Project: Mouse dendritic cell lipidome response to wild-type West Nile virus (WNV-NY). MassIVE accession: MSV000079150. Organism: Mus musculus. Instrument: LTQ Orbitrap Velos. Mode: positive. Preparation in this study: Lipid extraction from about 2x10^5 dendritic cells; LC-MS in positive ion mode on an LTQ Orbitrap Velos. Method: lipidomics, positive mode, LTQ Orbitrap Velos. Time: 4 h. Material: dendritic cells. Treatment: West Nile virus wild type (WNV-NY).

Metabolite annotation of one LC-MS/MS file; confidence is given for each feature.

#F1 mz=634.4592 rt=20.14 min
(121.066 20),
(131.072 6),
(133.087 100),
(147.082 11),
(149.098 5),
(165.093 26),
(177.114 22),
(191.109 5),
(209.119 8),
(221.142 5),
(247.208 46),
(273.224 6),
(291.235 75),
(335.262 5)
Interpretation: Nonoxynol-9, CCCCCCCCCc1ccc(OCCOCCOCCOCCOCCOCCOCCOCCOCCO)cc1 or a close isomer (C33H60O10, [M+NH4]+). Class: Phenol ethers.
Fragment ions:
  335.262 = C21H35O3+
  291.235 = C19H31O2+
  273.224 = C19H29O+
  247.208 = C17H27O+
  221.142 = C10H21O5+
  209.119 = C12H17O3+
  191.109 = C12H15O2+
  177.114 = C8H17O4+
  165.093 = C10H13O2+
  149.098 = C10H13O+
  147.082 = C10H11O+
  133.087 = C6H13O3+
  131.072 = C6H11O3+
  121.066 = C8H9O+
Possible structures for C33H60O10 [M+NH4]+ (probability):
  33% Nonoxynol-9, CCCCCCCCCc1ccc(OCCOCCOCCOCCOCCOCCOCCOCCOCCO)cc1
  6% CCC(C)CC(C)(CC)c1ccc(OCCOCCOCCOCCOCCOCCOCCOCCOCCO)cc1
  5% CCC(C)CCC(CC)c1ccc(OCCOCCOCCOCCOCCOCCOCCOCCOCCO)cc1
  4% CCCCCCC(C)(C)c1ccc(OCCOCCOCCOCCOCCOCCOCCOCCOCCO)cc1
  52% something else

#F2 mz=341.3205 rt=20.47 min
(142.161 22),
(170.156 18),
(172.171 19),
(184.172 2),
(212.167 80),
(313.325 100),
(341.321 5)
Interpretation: Ion C20H41N2O2+, likely [M+H]+ of C20H40N2O2; structure open.
Fragment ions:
  341.321 = precursor
  313.325 = C19H41N2O+ (CO lost)
  212.167 = C12H22NO2+
  172.171 = C10H22NO+
  170.156 = C10H20NO+
  142.161 = C9H20N+

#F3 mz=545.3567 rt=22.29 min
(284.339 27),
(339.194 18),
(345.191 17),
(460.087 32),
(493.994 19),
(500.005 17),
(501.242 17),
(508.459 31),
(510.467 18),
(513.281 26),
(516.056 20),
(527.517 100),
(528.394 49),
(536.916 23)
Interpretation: Unknown.

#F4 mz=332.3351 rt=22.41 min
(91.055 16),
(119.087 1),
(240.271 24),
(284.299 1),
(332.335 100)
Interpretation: Benzyl-dimethyl-tetradecylammonium, CCCCCCCCCCCCCC[N+](C)(C)Cc1ccccc1 or a close isomer (C23H42N, [M]+). Class: Benzene and substituted derivatives.
Fragment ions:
  332.335 = precursor
  240.271 = C16H34N+ (C7H8 lost)
  91.055 = C7H7+
Possible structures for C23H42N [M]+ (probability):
  49% Benzyl-dimethyl-tetradecylammonium, CCCCCCCCCCCCCC[N+](C)(C)Cc1ccccc1
  51% something else

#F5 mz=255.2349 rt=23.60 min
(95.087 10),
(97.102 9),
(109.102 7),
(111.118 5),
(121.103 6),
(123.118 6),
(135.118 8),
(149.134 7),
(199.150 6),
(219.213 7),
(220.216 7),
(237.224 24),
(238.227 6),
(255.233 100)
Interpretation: The ion is C16H31O2+.
Fragment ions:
  255.233 = precursor
  237.224 = C16H29O+ (H2O lost)
  219.213 = C16H27+ (2 H2O lost)
  135.118 = C10H15+
  123.118 = C9H15+
  121.103 = C9H13+
  111.118 = C8H15+
  109.102 = C8H13+
  97.102 = C7H13+
  95.087 = C7H11+

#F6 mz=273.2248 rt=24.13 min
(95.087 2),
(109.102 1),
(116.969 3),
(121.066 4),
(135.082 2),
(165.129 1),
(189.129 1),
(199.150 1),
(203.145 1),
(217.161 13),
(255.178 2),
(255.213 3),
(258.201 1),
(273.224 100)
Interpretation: The ion is C19H29O+.
Fragment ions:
  273.224 = precursor
  255.213 = C19H27+ (H2O lost)
  217.161 = C15H21O+ (C4H8 lost)
  203.145 = C14H19O+ (C5H10 lost)
  199.150 = C15H19+ (C4H10O lost)
  189.129 = C13H17O+ (C6H12 lost)
  165.129 = C11H17O+
  135.082 = C9H11O+
  121.066 = C8H9O+
  109.102 = C8H13+
  95.087 = C7H11+

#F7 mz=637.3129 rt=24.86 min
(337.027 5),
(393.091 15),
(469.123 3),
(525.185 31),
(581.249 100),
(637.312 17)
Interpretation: Formula only (level 4): C29H48O15, [M+H]+.
Fragment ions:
  637.312 = precursor
  581.249 = C25H41O15+ (C4H8 lost)
  525.185 = C21H33O15+
  393.091 = C11H21O15+
  337.027 = C7H13O15+

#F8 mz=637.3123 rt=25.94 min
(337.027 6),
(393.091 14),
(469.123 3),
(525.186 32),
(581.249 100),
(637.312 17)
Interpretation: Formula C29H48O15 ([M+H]+), rings plus double bonds: 6. No structure assigned.
Fragment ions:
  637.312 = precursor
  581.249 = C25H41O15+ (C4H8 lost)
  525.186 = C21H33O15+
  393.091 = C11H21O15+
  337.027 = C7H13O15+

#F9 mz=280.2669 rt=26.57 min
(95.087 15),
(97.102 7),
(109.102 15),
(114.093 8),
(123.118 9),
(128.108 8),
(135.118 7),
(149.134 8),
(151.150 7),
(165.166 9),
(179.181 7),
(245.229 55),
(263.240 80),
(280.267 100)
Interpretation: The ion is C18H34NO+.
Fragment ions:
  280.267 = precursor
  263.240 = C18H31O+ (NH3 lost)
  245.229 = C18H29+ (H2O + NH3 lost)
  179.181 = C13H23+
  165.166 = C12H21+
  151.150 = C11H19+
  149.134 = C11H17+
  135.118 = C10H15+
  128.108 = C7H14NO+
  123.118 = C9H15+
  114.093 = C6H12NO+
  109.102 = C8H13+
  97.102 = C7H13+
  95.087 = C7H11+

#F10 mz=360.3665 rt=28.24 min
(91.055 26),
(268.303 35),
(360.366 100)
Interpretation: Cetalkonium, CCCCCCCCCCCCCCCC[N+](C)(C)Cc1ccccc1 or a close isomer (C25H46N, [M]+).
Fragment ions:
  360.366 = precursor
  268.303 = C18H38N+ (C7H8 lost)
  91.055 = C7H7+
Possible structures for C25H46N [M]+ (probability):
  48% Cetalkonium, CCCCCCCCCCCCCCCC[N+](C)(C)Cc1ccccc1
  52% something else

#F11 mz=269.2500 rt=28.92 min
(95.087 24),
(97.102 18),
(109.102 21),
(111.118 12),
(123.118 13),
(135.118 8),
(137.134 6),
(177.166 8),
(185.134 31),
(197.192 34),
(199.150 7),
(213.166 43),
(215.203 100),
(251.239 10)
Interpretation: The ion is C17H33O2+.
Fragment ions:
  251.239 = C17H31O+ (H2O lost)
  215.203 = C13H27O2+ (C4H6 lost)
  197.192 = C13H25O+ (C4H8O lost)
  137.134 = C10H17+
  135.118 = C10H15+
  123.118 = C9H15+
  111.118 = C8H15+
  109.102 = C8H13+
  97.102 = C7H13+
  95.087 = C7H11+

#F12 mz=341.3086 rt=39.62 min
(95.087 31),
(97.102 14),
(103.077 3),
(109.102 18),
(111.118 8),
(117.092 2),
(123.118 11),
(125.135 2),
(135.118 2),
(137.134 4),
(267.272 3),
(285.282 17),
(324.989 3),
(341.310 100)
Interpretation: The ion is C21H41O3+. Class: Glycerolipids.
Fragment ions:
  341.310 = precursor
  285.282 = C18H37O2+ (C3H4O lost)
  267.272 = C18H35O+ (C3H6O2 lost)
  137.134 = C10H17+
  135.118 = C10H15+
  125.135 = C9H17+
  123.118 = C9H15+
  117.092 = C6H13O2+
  111.118 = C8H15+
  109.102 = C8H13+
  103.077 = C5H11O2+
  97.102 = C7H13+
  95.087 = C7H11+

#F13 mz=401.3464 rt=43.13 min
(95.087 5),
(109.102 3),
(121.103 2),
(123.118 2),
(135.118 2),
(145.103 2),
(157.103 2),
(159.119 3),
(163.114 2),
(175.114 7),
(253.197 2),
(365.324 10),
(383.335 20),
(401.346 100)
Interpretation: The ion is C27H45O2+. Class: Steroids and steroid derivatives.
Fragment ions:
  401.346 = precursor
  383.335 = C27H43O+ (H2O lost)
  365.324 = C27H41+ (2 H2O lost)
  175.114 = C12H15O+
  163.114 = C11H15O+
  159.119 = C12H15+
  157.103 = C12H13+
  145.103 = C11H13+
  135.118 = C10H15+
  123.118 = C9H15+
  121.103 = C9H13+
  109.102 = C8H13+
  95.087 = C7H11+

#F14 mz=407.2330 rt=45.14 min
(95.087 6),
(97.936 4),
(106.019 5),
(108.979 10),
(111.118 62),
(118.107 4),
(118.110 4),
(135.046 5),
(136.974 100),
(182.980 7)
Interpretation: Ion C20H39O4S2+, likely [M+H]+ of C20H38O4S2; structure open.
Fragment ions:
  182.980 = C4H7O4S2+
  136.974 = C3H5O2S2+
  111.118 = C8H15+
  108.979 = C2H5OS2+
  95.087 = C7H11+
Possible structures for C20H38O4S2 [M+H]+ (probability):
  13% CCCCC(CC)COC(=O)CSSCC(=O)OCC(CC)CCCC
  12% CC(C)CCCCCOC(=O)CSSCC(=O)OCCCCCC(C)C
  6% octyl 2-[(2-octoxy-2-oxoethyl)disulfanyl]acetate, CCCCCCCCOC(=O)CSSCC(=O)OCCCCCCCC
  69% something else

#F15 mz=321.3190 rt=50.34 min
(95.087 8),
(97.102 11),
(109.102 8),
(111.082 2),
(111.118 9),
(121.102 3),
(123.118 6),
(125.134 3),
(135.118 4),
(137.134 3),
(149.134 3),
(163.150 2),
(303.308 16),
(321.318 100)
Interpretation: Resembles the [M+H-H2O]+ spectrum of Lactobacillic acid (CCCCCCC1CC1CCCCCCCCCC(=O)O, m/z 279.2682); the precursor differs by +C3H6. That gives C22H41O+.
Fragment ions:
  321.318 = precursor
  303.308 = C22H39+ (H2O lost)
  163.150 = C12H19+
  149.134 = C11H17+
  137.134 = C10H17+
  135.118 = C10H15+
  125.134 = C9H17+
  123.118 = C9H15+
  121.102 = C9H13+
  111.118 = C8H15+
  111.082 = C7H11O+
  109.102 = C8H13+
  97.102 = C7H13+
  95.087 = C7H11+

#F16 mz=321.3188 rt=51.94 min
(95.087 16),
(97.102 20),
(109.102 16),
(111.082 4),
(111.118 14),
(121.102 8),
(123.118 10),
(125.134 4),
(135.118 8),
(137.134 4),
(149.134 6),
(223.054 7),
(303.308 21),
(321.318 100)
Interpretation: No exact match. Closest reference: Lactobacillic acid, CCCCCCC1CC1CCCCCCCCCC(=O)O ([M+H-H2O]+ 279.2682), shifted by +42.0470 (+C3H6). That gives C22H41O+. Treat the relationship as a lead only.
Fragment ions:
  321.318 = precursor
  303.308 = C22H39+ (H2O lost)
  149.134 = C11H17+
  137.134 = C10H17+
  135.118 = C10H15+
  125.134 = C9H17+
  123.118 = C9H15+
  121.102 = C9H13+
  111.118 = C8H15+
  111.082 = C7H11O+
  109.102 = C8H13+
  97.102 = C7H13+
  95.087 = C7H11+

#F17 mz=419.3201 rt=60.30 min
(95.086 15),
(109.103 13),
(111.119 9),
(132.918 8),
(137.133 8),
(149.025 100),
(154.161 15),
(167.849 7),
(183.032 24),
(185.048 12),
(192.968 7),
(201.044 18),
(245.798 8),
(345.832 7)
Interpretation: The ion is C26H43O4+. Class: Benzene and substituted derivatives.
Fragment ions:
  149.025 = C8H5O3+
  137.133 = C10H17+
  111.119 = C8H15+
  109.103 = C8H13+
  95.086 = C7H11+

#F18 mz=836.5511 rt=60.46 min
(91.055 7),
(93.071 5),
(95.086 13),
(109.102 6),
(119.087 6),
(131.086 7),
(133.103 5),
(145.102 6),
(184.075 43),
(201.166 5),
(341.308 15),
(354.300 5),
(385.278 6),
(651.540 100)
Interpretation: PS 40:6, C46H78NO10P, [M+H]+; phosphatidylserine by its class-specific fragments.
Fragment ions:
  385.278 = C25H37O3+
  341.308 = C21H41O3+
  201.166 = C15H21+
  145.102 = C11H13+
  133.103 = C10H13+
  131.086 = C10H11+
  119.087 = C9H11+
  109.102 = C8H13+
  95.086 = C7H11+
  93.071 = C7H9+
  91.055 = C7H7+

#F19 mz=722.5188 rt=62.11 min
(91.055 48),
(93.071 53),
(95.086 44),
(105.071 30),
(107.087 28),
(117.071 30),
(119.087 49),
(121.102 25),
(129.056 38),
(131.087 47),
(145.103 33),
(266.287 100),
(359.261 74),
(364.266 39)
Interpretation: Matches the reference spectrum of PE O-36:6: C41H72NO7P, ion [M+H]+. Belongs to ether phosphatidylethanolamine.
Fragment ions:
  359.261 = C23H35O3+
  266.287 = C18H36N+
  145.103 = C11H13+
  131.087 = C10H11+
  129.056 = C6H9O3+
  121.102 = C9H13+
  119.087 = C9H11+
  117.071 = C9H9+
  107.087 = C8H11+
  105.071 = C8H9+
  95.086 = C7H11+
  93.071 = C7H9+
  91.055 = C7H7+

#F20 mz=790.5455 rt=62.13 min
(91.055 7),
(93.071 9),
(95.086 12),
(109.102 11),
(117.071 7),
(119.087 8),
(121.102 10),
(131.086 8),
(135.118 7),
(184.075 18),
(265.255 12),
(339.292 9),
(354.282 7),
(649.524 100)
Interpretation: The ion is C45H77NO8P+. Class: Glycerophospholipids.
Fragment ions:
  649.524 = C43H69O4+
  354.282 = C24H36NO+
  339.292 = C21H39O3+
  265.255 = C18H33O+
  184.075 = C5H15NO4P+
  135.118 = C10H15+
  131.086 = C10H11+
  121.102 = C9H13+
  119.087 = C9H11+
  117.071 = C9H9+
  109.102 = C8H13+
  95.086 = C7H11+
  93.071 = C7H9+
  91.055 = C7H7+

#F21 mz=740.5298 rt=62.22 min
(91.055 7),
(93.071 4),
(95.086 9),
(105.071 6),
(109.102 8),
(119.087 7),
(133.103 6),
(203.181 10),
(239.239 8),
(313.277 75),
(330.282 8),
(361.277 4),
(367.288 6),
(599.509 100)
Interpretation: Level 3: PE 36:4 | C41H74NO8P | [M+H]+.
Fragment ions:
  599.509 = C39H67O4+
  367.288 = C22H39O4+
  330.282 = C22H36NO+
  313.277 = C19H37O3+
  239.239 = C16H31O+
  203.181 = C15H23+
  133.103 = C10H13+
  119.087 = C9H11+
  109.102 = C8H13+
  105.071 = C8H9+
  95.086 = C7H11+
  91.055 = C7H7+

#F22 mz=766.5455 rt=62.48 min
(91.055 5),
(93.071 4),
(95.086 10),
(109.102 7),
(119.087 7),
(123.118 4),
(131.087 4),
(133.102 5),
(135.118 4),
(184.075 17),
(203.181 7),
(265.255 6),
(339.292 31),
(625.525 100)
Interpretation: The ion is C43H77NO8P+. Class: Glycerophospholipids.
Fragment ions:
  625.525 = C41H69O4+
  339.292 = C21H39O3+
  265.255 = C18H33O+
  203.181 = C15H23+
  184.075 = C5H15NO4P+
  135.118 = C10H15+
  133.102 = C10H13+
  131.087 = C10H11+
  123.118 = C9H15+
  119.087 = C9H11+
  109.102 = C8H13+
  95.086 = C7H11+
  93.071 = C7H9+
  91.055 = C7H7+

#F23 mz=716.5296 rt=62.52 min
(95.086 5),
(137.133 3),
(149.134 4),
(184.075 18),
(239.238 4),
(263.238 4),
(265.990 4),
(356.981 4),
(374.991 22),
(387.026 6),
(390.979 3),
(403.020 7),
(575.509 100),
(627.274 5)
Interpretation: The ion is C39H75NO8P+. Class: Glycerophospholipids.
Fragment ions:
  575.509 = C37H67O4+
  184.075 = C5H15NO4P+
  95.086 = C7H11+

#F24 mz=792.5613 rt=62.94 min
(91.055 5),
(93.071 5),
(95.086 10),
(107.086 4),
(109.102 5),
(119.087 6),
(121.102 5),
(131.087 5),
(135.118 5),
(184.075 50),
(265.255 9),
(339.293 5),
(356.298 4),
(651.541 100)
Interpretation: The ion is C45H79NO8P+. Class: Glycerophospholipids.
Fragment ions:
  651.541 = C43H71O4+
  356.298 = C24H38NO+
  339.293 = C21H39O3+
  265.255 = C18H33O+
  184.075 = C5H15NO4P+
  135.118 = C10H15+
  131.087 = C10H11+
  121.102 = C9H13+
  119.087 = C9H11+
  109.102 = C8H13+
  107.086 = C8H11+
  95.086 = C7H11+
  93.071 = C7H9+
  91.055 = C7H7+

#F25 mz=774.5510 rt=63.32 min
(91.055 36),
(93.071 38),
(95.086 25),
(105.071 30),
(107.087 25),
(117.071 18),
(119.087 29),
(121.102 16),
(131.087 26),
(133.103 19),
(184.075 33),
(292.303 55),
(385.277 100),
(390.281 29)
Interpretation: The ion is C45H77NO7P+.
Fragment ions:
  390.281 = C20H41NO4P+
  292.303 = C20H38N+
  184.075 = C5H15NO4P+
  133.103 = C10H13+
  131.087 = C10H11+
  121.102 = C9H13+
  119.087 = C9H11+
  117.071 = C9H9+
  107.087 = C8H11+
  105.071 = C8H9+
  95.086 = C7H11+
  93.071 = C7H9+
  91.055 = C7H7+

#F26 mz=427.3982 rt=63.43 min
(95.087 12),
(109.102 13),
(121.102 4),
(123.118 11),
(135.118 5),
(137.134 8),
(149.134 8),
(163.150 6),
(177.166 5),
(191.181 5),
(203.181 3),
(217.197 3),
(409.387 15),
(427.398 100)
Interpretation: The ion is C30H51O+.
Fragment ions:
  427.398 = precursor
  409.387 = C30H49+ (H2O lost)
  217.197 = C16H25+
  203.181 = C15H23+
  191.181 = C14H23+
  177.166 = C13H21+
  163.150 = C12H19+
  149.134 = C11H17+
  137.134 = C10H17+
  135.118 = C10H15+
  123.118 = C9H15+
  121.102 = C9H13+
  109.102 = C8H13+
  95.087 = C7H11+

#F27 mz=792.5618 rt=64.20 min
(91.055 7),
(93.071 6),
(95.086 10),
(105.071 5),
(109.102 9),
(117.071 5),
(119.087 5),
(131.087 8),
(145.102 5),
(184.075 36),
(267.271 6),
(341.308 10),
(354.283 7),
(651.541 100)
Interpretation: The ion is C45H79NO8P+. Class: Glycerophospholipids.
Fragment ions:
  651.541 = C43H71O4+
  354.283 = C24H36NO+
  341.308 = C21H41O3+
  267.271 = C18H35O+
  184.075 = C5H15NO4P+
  145.102 = C11H13+
  131.087 = C10H11+
  119.087 = C9H11+
  117.071 = C9H9+
  109.102 = C8H13+
  105.071 = C8H9+
  95.086 = C7H11+
  93.071 = C7H9+
  91.055 = C7H7+

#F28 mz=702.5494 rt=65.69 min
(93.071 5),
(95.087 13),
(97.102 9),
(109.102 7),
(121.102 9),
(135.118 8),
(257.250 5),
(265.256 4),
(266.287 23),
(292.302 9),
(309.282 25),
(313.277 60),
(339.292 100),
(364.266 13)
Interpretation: The ion is C39H77NO7P+. Class: Glycerophospholipids.
Fragment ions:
  339.292 = C21H39O3+
  313.277 = C19H37O3+
  309.282 = C20H37O2+
  292.302 = C20H38N+
  266.287 = C18H36N+
  265.256 = C18H33O+
  257.250 = C16H33O2+
  135.118 = C10H15+
  121.102 = C9H13+
  109.102 = C8H13+
  97.102 = C7H13+
  95.087 = C7H11+
  93.071 = C7H9+

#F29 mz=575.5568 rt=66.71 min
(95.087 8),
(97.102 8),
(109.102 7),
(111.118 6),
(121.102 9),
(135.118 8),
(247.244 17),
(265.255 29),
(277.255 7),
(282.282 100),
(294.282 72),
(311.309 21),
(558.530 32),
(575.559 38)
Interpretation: The ion is C37H71N2O2+.
Fragment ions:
  575.559 = precursor
  558.530 = C37H68NO2+ (NH3 lost)
  311.309 = C19H39N2O+
  294.282 = C19H36NO+
  282.282 = C18H36NO+
  277.255 = C19H33O+
  265.255 = C18H33O+
  247.244 = C18H31+
  135.118 = C10H15+
  121.102 = C9H13+
  111.118 = C8H15+
  109.102 = C8H13+
  97.102 = C7H13+
  95.087 = C7H11+

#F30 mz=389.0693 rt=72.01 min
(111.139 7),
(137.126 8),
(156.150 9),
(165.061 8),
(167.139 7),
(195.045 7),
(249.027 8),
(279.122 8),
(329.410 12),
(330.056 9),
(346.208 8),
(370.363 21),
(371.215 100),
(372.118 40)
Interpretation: No annotation.

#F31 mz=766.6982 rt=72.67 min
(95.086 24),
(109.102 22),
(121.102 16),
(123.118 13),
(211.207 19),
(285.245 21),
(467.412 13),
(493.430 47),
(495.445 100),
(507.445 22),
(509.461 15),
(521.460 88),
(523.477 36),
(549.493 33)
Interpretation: Lipid: TG 44:1 (C47H88O6, [M+NH4]+). Sum composition; the individual chains are not resolved.
Fragment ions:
  549.493 = C35H65O4+
  523.477 = C33H63O4+
  521.460 = C33H61O4+
  509.461 = C32H61O4+
  507.445 = C32H59O4+
  495.445 = C31H59O4+
  493.430 = C31H57O4+
  467.412 = C29H55O4+
  285.245 = C17H33O3+
  211.207 = C14H27O+
  123.118 = C9H15+
  121.102 = C9H13+
  109.102 = C8H13+
  95.086 = C7H11+

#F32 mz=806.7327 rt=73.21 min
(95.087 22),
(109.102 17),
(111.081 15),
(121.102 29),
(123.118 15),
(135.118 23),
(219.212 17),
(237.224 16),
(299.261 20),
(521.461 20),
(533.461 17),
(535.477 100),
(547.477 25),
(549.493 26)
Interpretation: Level 3: TG 47:2 | C50H92O6 | [M+NH4]+.
Fragment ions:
  549.493 = C35H65O4+
  547.477 = C35H63O4+
  535.477 = C34H63O4+
  533.461 = C34H61O4+
  521.461 = C33H61O4+
  299.261 = C18H35O3+
  237.224 = C16H29O+
  219.212 = C16H27+
  135.118 = C10H15+
  123.118 = C9H15+
  121.102 = C9H13+
  111.081 = C7H11O+
  109.102 = C8H13+
  95.087 = C7H11+

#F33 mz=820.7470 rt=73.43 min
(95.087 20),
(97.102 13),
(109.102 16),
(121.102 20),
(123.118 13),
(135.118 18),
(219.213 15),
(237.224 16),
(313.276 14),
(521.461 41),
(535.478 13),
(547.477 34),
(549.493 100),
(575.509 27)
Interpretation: triacylglycerol; TG 48:2; C51H94O6; [M+NH4]+.
Fragment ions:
  575.509 = C37H67O4+
  549.493 = C35H65O4+
  547.477 = C35H63O4+
  535.478 = C34H63O4+
  521.461 = C33H61O4+
  313.276 = C19H37O3+
  237.224 = C16H29O+
  219.213 = C16H27+
  135.118 = C10H15+
  123.118 = C9H15+
  121.102 = C9H13+
  109.102 = C8H13+
  97.102 = C7H13+
  95.087 = C7H11+
